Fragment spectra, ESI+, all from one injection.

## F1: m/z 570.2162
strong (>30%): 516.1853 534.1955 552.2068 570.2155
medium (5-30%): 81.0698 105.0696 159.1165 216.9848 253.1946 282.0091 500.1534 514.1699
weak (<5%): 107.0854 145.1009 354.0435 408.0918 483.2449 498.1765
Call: Precursor ion composition C26H36NO13+; no structure assigned. Eluted at 5.9 min.
Fragment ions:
  81.0698 C6H9+
  105.0696 C8H9+
  107.0854 C8H11+
  159.1165 C12H15+
  253.1946 C19H25+
  282.0091 C7H8NO11+
  354.0435 C14H12NO10+
  500.1534 C25H26NO10+ (loss of CH10O3)
  516.1853 C26H30NO10+ (loss of 3 H2O)
  534.1955 C26H32NO11+ (loss of 2 H2O)
  552.2068 C26H34NO12+ (loss of H2O)
  570.2155 C26H36NO13+ (precursor)

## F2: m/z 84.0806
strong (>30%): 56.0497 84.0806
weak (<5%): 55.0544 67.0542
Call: Composition C5H10N+; not identified further. Estimated probability 1.00. Eluted at 6.4 min.
Fragment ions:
  55.0544 C4H7+ (loss of CH3N)
  56.0497 C3H6N+ (loss of C2H4)
  67.0542 C5H7+ (loss of NH3)
  84.0806 C5H10N+ (precursor)

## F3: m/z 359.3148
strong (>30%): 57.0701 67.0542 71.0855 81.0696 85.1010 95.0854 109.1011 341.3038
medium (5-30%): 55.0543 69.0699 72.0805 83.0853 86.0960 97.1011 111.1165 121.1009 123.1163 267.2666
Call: Ion C21H43O4+, likely [M+H]+ of C21H42O4; structure open. Likely class: Glycerolipids. Estimated probability 0.99. Eluted at 6.2 min.
Fragment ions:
  55.0543 C4H7+
  57.0701 C4H9+
  67.0542 C5H7+
  69.0699 C5H9+
  71.0855 C5H11+
  81.0696 C6H9+
  83.0853 C6H11+
  85.1010 C6H13+
  95.0854 C7H11+
  97.1011 C7H13+
  109.1011 C8H13+
  111.1165 C8H15+
  121.1009 C9H13+
  123.1163 C9H15+
  341.3038 C21H41O3+ (loss of H2O)

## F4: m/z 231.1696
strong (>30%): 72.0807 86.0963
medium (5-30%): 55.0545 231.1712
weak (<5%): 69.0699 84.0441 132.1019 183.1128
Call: Ion C11H23N2O3+, likely [M+H]+ of C11H22N2O3; structure open. Likely class: Carboxylic acids and derivatives. Estimated probability 0.98. Eluted at 6.0 min.
Fragment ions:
  55.0545 C4H7+
  72.0807 C4H10N+
  86.0963 C5H12N+
  132.1019 C6H14NO2+ (loss of C5H9NO)
  231.1712 C11H23N2O3+ (precursor)

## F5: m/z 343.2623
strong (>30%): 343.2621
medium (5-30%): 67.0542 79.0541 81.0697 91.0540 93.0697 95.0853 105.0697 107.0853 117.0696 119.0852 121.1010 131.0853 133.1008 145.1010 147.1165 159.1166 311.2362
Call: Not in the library, but it fragments like FA 22:6 offset by +14.0157 = +CH2. Formula C23H34O2, [M+H]+. Probably one more CH2 (methylated form or homolog); the site is not known. The scaffold is a hypothesis. Eluted at 6.7 min.
Fragment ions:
  67.0542 C5H7+
  79.0541 C6H7+
  81.0697 C6H9+
  91.0540 C7H7+
  93.0697 C7H9+
  95.0853 C7H11+
  105.0697 C8H9+
  107.0853 C8H11+
  117.0696 C9H9+
  119.0852 C9H11+
  121.1010 C9H13+
  131.0853 C10H11+
  133.1008 C10H13+
  145.1010 C11H13+
  147.1165 C11H15+
  159.1166 C12H15+
  311.2362 C22H31O+ (loss of CH4O)
  343.2621 C23H35O2+ (precursor)

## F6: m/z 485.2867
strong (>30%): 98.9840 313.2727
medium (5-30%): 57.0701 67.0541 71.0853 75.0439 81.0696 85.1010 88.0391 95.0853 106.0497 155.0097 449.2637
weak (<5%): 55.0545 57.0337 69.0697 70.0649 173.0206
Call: [M+H]+ of LPG 16:0, C22H45O9P. Estimated probability 0.93. Eluted at 5.9 min.
Fragment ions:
  57.0701 C4H9+
  67.0541 C5H7+
  71.0853 C5H11+
  75.0439 C3H7O2+
  81.0696 C6H9+
  85.1010 C6H13+
  95.0853 C7H11+
  98.9840 H4O4P+
  155.0097 C3H8O5P+
  313.2727 C19H37O3+
  449.2637 C22H42O7P+ (loss of 2 H2O)

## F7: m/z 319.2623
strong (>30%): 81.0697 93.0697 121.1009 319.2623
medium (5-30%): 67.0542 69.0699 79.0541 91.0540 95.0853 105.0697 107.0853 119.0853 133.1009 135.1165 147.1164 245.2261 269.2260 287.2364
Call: Composition C21H35O2+; not identified further. Estimated probability 1.00. Eluted at 6.9 min.
Fragment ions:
  67.0542 C5H7+
  69.0699 C5H9+
  79.0541 C6H7+
  81.0697 C6H9+
  91.0540 C7H7+
  93.0697 C7H9+
  95.0853 C7H11+
  105.0697 C8H9+
  107.0853 C8H11+
  119.0853 C9H11+
  121.1009 C9H13+
  133.1009 C10H13+
  135.1165 C10H15+
  147.1164 C11H15+
  245.2261 C18H29+ (loss of C3H6O2)
  269.2260 C20H29+ (loss of CH6O2)
  287.2364 C20H31O+ (loss of CH4O)
  319.2623 C21H35O2+ (precursor)

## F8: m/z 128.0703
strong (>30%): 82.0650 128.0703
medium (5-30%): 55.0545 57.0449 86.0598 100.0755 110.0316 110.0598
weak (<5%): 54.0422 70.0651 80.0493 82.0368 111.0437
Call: Composition C6H10NO2+; not identified further. Likely class: Carboxylic acids and derivatives. Estimated probability 1.00. Eluted at 6.8 min.
Fragment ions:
  55.0545 C4H7+ (loss of C2H3NO2)
  82.0650 C5H8N+ (loss of CH2O2)
  86.0598 C4H8NO+ (loss of C2H2O)
  100.0755 C5H10NO+ (loss of CO)
  110.0598 C6H8NO+ (loss of H2O)
  128.0703 C6H10NO2+ (precursor)

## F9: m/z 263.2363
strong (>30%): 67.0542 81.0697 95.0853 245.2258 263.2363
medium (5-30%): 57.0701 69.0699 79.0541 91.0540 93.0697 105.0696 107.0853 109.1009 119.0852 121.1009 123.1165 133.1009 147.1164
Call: C18H32O2, seen as [M+H-H2O]+: FA 18:2. Double-bond position and branching are not determined. (fatty acid). Eluted at 5.9 min.
Fragment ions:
  57.0701 C4H9+
  67.0542 C5H7+
  69.0699 C5H9+
  79.0541 C6H7+
  81.0697 C6H9+
  91.0540 C7H7+
  93.0697 C7H9+
  95.0853 C7H11+
  105.0696 C8H9+
  107.0853 C8H11+
  109.1009 C8H13+
  119.0852 C9H11+
  121.1009 C9H13+
  123.1165 C9H15+
  133.1009 C10H13+
  147.1164 C11H15+
  263.2363 C18H31O+ (precursor)

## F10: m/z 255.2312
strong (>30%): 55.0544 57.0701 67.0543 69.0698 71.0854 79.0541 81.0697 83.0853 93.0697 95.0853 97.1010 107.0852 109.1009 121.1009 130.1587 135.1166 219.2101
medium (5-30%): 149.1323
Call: Composition C16H31O2+; not identified further. Likely class: Fatty Acyls. Estimated probability 1.00. Eluted at 6.8 min.
Fragment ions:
  55.0544 C4H7+
  57.0701 C4H9+
  67.0543 C5H7+
  69.0698 C5H9+
  71.0854 C5H11+
  79.0541 C6H7+
  81.0697 C6H9+
  83.0853 C6H11+
  93.0697 C7H9+
  95.0853 C7H11+
  97.1010 C7H13+
  107.0852 C8H11+
  109.1009 C8H13+
  121.1009 C9H13+
  135.1166 C10H15+
  219.2101 C16H27+ (loss of 2 H2O)

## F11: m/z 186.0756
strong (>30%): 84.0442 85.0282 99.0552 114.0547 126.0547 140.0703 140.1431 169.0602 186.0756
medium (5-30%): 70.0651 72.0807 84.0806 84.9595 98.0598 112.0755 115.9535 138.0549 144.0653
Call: Composition C8H12NO4+; not identified further. Estimated probability 0.99. Eluted at 5.9 min.
Fragment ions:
  70.0651 C4H8N+
  72.0807 C4H10N+
  84.0442 C4H6NO+
  84.0806 C5H10N+
  85.0282 C4H5O2+
  98.0598 C5H8NO+ (loss of C3H4O3)
  112.0755 C6H10NO+ (loss of C2H2O3)
  114.0547 C5H8NO2+ (loss of C3H4O2)
  126.0547 C6H8NO2+ (loss of C2H4O2)
  138.0549 C7H8NO2+ (loss of CH4O2)
  140.0703 C7H10NO2+ (loss of CH2O2)
  144.0653 C6H10NO3+ (loss of C2H2O)
  186.0756 C8H12NO4+ (precursor)

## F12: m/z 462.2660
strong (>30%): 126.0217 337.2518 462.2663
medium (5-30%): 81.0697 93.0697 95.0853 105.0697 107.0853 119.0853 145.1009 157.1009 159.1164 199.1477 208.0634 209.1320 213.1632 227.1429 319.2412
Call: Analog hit: Taurocholic acid | CC(CCC(=O)NCCS(=O)(=O)O)C1CCC2C3C(O)CC4CC(O)CCC4(C)C3CC(O)C12C | [M+H-2H2O]+ | delta -18.0106 | -H2O. Ion formula C26H40NO4S+. Eluted at 5.8 min.
Fragment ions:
  81.0697 C6H9+
  93.0697 C7H9+
  95.0853 C7H11+
  105.0697 C8H9+
  107.0853 C8H11+
  119.0853 C9H11+
  126.0217 C2H8NO3S+
  145.1009 C11H13+
  157.1009 C12H13+
  159.1164 C12H15+
  199.1477 C15H19+
  208.0634 C7H14NO4S+
  209.1320 C16H17+
  213.1632 C16H21+
  319.2412 C24H31+
  337.2518 C24H33O+
  462.2663 C26H40NO4S+ (precursor)

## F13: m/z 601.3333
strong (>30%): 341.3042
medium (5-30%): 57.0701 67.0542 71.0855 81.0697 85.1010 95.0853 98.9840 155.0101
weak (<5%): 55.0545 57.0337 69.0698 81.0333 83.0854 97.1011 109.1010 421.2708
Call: [M+H]+ of LPI 18:0, C27H53O12P. Estimated probability 0.95. Eluted at 5.6 min.
Fragment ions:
  57.0337 C3H5O+
  57.0701 C4H9+
  67.0542 C5H7+
  69.0698 C5H9+
  71.0855 C5H11+
  81.0333 C5H5O+
  81.0697 C6H9+
  83.0854 C6H11+
  85.1010 C6H13+
  95.0853 C7H11+
  97.1011 C7H13+
  98.9840 H4O4P+
  109.1010 C8H13+
  155.0101 C3H8O5P+
  341.3042 C21H41O3+
  421.2708 C21H42O6P+

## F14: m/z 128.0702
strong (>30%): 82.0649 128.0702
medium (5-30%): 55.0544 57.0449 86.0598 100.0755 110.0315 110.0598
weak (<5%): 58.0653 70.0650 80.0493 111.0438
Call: Composition C6H10NO2+; not identified further. Likely class: Carboxylic acids and derivatives. Estimated probability 1.00. Eluted at 6.4 min.
Fragment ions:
  55.0544 C4H7+ (loss of C2H3NO2)
  82.0649 C5H8N+ (loss of CH2O2)
  86.0598 C4H8NO+ (loss of C2H2O)
  100.0755 C5H10NO+ (loss of CO)
  110.0598 C6H8NO+ (loss of H2O)
  111.0438 C6H7O2+ (loss of NH3)
  128.0702 C6H10NO2+ (precursor)

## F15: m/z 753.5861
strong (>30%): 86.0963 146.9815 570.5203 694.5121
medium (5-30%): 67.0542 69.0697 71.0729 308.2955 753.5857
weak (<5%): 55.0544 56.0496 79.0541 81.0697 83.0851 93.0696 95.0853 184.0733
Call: Composition C41H83N2NaO6P+; not identified further. Likely class: Sphingolipids. Estimated probability 0.99. Eluted at 5.5 min.
Fragment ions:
  55.0544 C4H7+
  56.0496 C3H6N+
  67.0542 C5H7+
  69.0697 C5H9+
  81.0697 C6H9+
  86.0963 C5H12N+
  93.0696 C7H9+
  146.9815 C2H5NaO4P+
  570.5203 C36H69NNaO2+
  694.5121 C38H74NNaO6P+ (loss of C3H9N)
  753.5857 C41H83N2NaO6P+ (precursor)

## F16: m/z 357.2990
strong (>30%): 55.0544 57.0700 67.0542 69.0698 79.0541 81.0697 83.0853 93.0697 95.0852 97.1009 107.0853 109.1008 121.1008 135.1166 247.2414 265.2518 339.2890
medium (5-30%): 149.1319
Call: [M+H]+ of MG 18:1, C21H40O4. Estimated probability 0.96. Eluted at 6.6 min.
Fragment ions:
  55.0544 C4H7+
  57.0700 C4H9+
  67.0542 C5H7+
  69.0698 C5H9+
  79.0541 C6H7+
  81.0697 C6H9+
  83.0853 C6H11+
  93.0697 C7H9+
  95.0852 C7H11+
  97.1009 C7H13+
  107.0853 C8H11+
  109.1008 C8H13+
  121.1008 C9H13+
  135.1166 C10H15+
  149.1319 C11H17+
  247.2414 C18H31+
  265.2518 C18H33O+ (loss of C3H8O3)
  339.2890 C21H39O3+ (loss of H2O)

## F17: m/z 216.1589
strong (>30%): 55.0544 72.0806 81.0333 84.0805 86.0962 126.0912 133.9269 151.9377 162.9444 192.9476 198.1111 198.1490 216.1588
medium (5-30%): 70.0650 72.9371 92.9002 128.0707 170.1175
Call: Composition C11H22NO3+; not identified further. Estimated probability 0.97. Eluted at 6.9 min.
Fragment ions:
  55.0544 C4H7+
  70.0650 C4H8N+
  72.0806 C4H10N+
  81.0333 C5H5O+
  84.0805 C5H10N+
  86.0962 C5H12N+
  126.0912 C7H12NO+ (loss of C4H10O2)
  128.0707 C6H10NO2+ (loss of C5H12O)
  170.1175 C9H16NO2+ (loss of C2H6O)
  198.1490 C11H20NO2+ (loss of H2O)
  216.1588 C11H22NO3+ (precursor)

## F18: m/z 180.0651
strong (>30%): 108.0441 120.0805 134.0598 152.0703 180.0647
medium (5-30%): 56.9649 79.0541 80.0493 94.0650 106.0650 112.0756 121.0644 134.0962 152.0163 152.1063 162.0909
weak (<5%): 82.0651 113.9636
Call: Composition C9H10NO3+; not identified further. Estimated probability 1.00. Eluted at 6.7 min.
Fragment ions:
  79.0541 C6H7+
  80.0493 C5H6N+
  82.0651 C5H8N+ (loss of C4H2O3)
  94.0650 C6H8N+ (loss of C3H2O3)
  106.0650 C7H8N+ (loss of C2H2O3)
  108.0441 C6H6NO+ (loss of C3H4O2)
  121.0644 C8H9O+ (loss of CHNO2)
  134.0598 C8H8NO+ (loss of CH2O2)
  152.0703 C8H10NO2+ (loss of CO)
  180.0647 C9H10NO3+ (precursor)
Candidates, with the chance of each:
  alapyridaine, CC(C(=O)[O-])[n+]1cc(O)ccc1CO as [M+H-H2O]+ 0.04
  2-[2-formyl-5-(hydroxymethyl)pyrrol-1-yl]propanoic acid, CC(C(=O)O)n1c(C=O)ccc1CO as [M+H-H2O]+ (in silico) 0.04
  CC1C(=O)OCc2ccc(C=O)n21 as [M+H]+ 0.03
  something else 0.89

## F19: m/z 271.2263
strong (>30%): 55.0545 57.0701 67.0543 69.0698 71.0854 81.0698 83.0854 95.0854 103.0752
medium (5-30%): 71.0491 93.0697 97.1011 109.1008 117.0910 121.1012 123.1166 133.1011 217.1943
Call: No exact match. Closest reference: MG 18:1 ([M+H-H2O]+ 339.2894), shifted by -68.0626 (-C5H8). Ion formula C16H31O3+. The scaffold is a hypothesis. Eluted at 6.1 min.
Fragment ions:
  55.0545 C4H7+
  57.0701 C4H9+
  67.0543 C5H7+
  69.0698 C5H9+
  71.0491 C4H7O+
  71.0854 C5H11+
  81.0698 C6H9+
  83.0854 C6H11+
  93.0697 C7H9+
  95.0854 C7H11+
  97.1011 C7H13+
  109.1008 C8H13+
  121.1012 C9H13+
  123.1166 C9H15+
  133.1011 C10H13+

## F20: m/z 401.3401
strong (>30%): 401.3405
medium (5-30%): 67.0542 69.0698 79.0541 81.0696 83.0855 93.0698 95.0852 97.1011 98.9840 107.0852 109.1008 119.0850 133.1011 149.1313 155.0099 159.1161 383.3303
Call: Composition C27H45O2+; not identified further. Likely class: Steroids and steroid derivatives. Estimated probability 1.00. Eluted at 6.8 min.
Fragment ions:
  67.0542 C5H7+
  69.0698 C5H9+
  79.0541 C6H7+
  81.0696 C6H9+
  83.0855 C6H11+
  93.0698 C7H9+
  95.0852 C7H11+
  97.1011 C7H13+
  107.0852 C8H11+
  109.1008 C8H13+
  119.0850 C9H11+
  133.1011 C10H13+
  149.1313 C11H17+
  159.1161 C12H15+
  383.3303 C27H43O+ (loss of H2O)
  401.3405 C27H45O2+ (precursor)

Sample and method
Sample origin: Mus musculus
MS platform: Q Exactive
Study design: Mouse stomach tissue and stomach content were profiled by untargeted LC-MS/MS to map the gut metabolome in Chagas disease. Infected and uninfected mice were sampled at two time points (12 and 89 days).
Stomach position: left
Method: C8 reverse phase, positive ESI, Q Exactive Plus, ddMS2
Time: 89 days
Material: stomach tissue
Health: uninfected
Data set: Mice GIMap Stomach Positive
